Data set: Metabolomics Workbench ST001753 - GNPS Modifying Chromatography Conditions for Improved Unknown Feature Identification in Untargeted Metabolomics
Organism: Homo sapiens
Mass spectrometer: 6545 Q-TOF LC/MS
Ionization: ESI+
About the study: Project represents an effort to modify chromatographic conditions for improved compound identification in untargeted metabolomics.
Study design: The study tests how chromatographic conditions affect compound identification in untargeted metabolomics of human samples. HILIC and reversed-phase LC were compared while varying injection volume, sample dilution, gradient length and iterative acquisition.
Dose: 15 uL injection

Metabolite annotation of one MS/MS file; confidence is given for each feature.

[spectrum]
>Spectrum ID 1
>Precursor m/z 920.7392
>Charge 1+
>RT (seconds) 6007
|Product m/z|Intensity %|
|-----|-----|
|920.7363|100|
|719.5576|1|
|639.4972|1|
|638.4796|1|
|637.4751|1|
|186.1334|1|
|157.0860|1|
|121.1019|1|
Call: Unknown.

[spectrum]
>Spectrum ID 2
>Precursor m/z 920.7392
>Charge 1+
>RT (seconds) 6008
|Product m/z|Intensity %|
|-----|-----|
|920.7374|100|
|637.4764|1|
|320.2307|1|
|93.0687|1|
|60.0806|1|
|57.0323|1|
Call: Unknown.

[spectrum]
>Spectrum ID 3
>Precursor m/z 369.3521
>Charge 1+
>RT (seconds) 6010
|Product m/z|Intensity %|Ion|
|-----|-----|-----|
|369.3521|100|C27H45+ precursor|
|215.1799|22|C16H23+|
|161.1323|65|C12H17+|
|149.1328|26|C11H17+|
|147.1169|77|C11H15+|
|135.1163|46|C10H15+|
|119.0854|19|C9H11+|
|109.1013|46|C8H13+|
|97.1011|20|C7H13+|
|95.0859|42|C7H11+|
|83.0859|25|C6H11+|
|81.0704|45|C6H9+|
|71.0861|22|C5H11+|
|69.0697|21|C5H9+|
Call: Ion formula C27H45+; adduct and structure open. Likely class: Steroids and steroid derivatives.

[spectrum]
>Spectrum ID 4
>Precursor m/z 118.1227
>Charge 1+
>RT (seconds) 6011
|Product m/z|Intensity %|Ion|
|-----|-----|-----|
|118.1225|19|C6H16NO+ precursor|
|100.1117|47|C6H14N+|
|76.9325|29||
|74.0962|43|C4H12N+|
|73.9375|12||
|72.9350|7||
|72.0809|77|C4H10N+|
|71.9288|11||
|68.9421|5||
|67.9348|9||
|59.0728|25||
|58.0656|36|C3H8N+|
|45.0341|62|C2H5O+|
|44.0497|100|C2H6N+|
Call: Tentative: N,N-Diethylethanolamine (C6H15NO, [M+H]+), CCN(CC)CCO, or a close isomer. Compound class: Organonitrogen compounds.

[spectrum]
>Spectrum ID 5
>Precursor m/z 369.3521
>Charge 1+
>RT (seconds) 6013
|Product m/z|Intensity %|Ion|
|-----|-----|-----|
|369.3513|100|C27H45+ precursor|
|189.1646|22||
|175.1473|36|C13H19+|
|161.1325|78|C12H17+|
|149.1314|30|C11H17+|
|147.1167|78|C11H15+|
|135.1173|49|C10H15+|
|123.1168|36|C9H15+|
|109.1010|33|C8H13+|
|97.1012|20|C7H13+|
|95.0852|42|C7H11+|
|83.0856|44|C6H11+|
|81.0702|58|C6H9+|
|57.0702|24|C4H9+|
Call: Ion formula C27H45+; adduct and structure open. Likely class: Steroids and steroid derivatives.

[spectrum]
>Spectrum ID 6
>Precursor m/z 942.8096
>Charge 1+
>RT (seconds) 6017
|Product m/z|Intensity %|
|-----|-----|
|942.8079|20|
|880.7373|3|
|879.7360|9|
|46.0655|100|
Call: Unassigned.

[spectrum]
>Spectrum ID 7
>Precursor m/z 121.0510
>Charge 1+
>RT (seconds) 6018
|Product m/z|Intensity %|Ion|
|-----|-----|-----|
|121.0506|100|C5H5N4+ precursor|
|94.0400|58|C4H4N3+|
|69.0452|1||
|67.0294|17|C3H3N2+|
|65.0385|1||
|52.0185|3|C3H2N+|
|43.0296|3||
Call: [M+H]+, C5H4N4, c1ncc2nc[nH]c2n1, Purine [level 2]. Class: Organoheterocyclic compounds > Imidazopyrimidines.

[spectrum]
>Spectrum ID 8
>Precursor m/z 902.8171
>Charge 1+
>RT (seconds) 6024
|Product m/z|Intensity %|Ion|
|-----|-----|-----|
|902.8141|24|C57H108NO6+ precursor|
|885.7879|2||
|629.5474|3||
|605.5488|2||
|604.5353|14||
|603.5337|100|C39H71O4+|
|577.5197|2||
|575.5035|2||
Call: Lipid: TG 54:3 (C57H104O6, [M+NH4]+). Sum composition; the individual chains are not resolved.

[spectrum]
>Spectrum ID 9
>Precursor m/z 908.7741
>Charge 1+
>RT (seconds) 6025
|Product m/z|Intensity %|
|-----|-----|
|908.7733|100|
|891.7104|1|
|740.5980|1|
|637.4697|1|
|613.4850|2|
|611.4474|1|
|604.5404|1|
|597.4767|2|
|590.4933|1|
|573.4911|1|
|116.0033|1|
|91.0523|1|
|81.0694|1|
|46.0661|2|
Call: Unassigned.

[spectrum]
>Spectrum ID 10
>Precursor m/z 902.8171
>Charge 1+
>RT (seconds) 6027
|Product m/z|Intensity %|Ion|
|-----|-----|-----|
|902.8132|21|C57H108NO6+ precursor|
|885.7948|3||
|629.5489|5|C41H73O4+|
|604.5366|12||
|603.5343|100|C39H71O4+|
|577.5204|3||
Call: [M+NH4]+ of TG 54:3, C57H104O6 (rule-based lipid annotation).

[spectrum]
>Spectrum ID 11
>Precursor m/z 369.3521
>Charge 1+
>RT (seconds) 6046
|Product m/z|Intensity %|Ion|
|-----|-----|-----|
|369.3512|100|C27H45+ precursor|
|175.1476|42|C13H19+|
|161.1319|70|C12H17+|
|149.1330|24|C11H17+|
|147.1168|78|C11H15+|
|135.1165|44|C10H15+|
|123.1172|29|C9H15+|
|121.1007|26|C9H13+|
|109.1007|41|C8H13+|
|97.1008|24|C7H13+|
|95.0854|45|C7H11+|
|83.0856|23|C6H11+|
|81.0697|30|C6H9+|
|71.0858|23|C5H11+|
Call: Ion formula C27H45+; adduct and structure open. Likely class: Steroids and steroid derivatives.

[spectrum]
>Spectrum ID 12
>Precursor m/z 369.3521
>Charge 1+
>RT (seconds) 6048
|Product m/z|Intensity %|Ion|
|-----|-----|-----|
|369.3515|100|C27H45+ precursor|
|175.1487|32|C13H19+|
|161.1328|70|C12H17+|
|149.1324|26|C11H17+|
|147.1165|81|C11H15+|
|135.1170|52|C10H15+|
|123.1162|26|C9H15+|
|121.1008|23|C9H13+|
|109.1012|47|C8H13+|
|95.0854|34|C7H11+|
|83.0860|32|C6H11+|
|81.0700|46|C6H9+|
|69.0707|21|C5H9+|
|57.0703|25|C4H9+|
Call: Ion formula C27H45+; adduct and structure open. Likely class: Steroids and steroid derivatives.
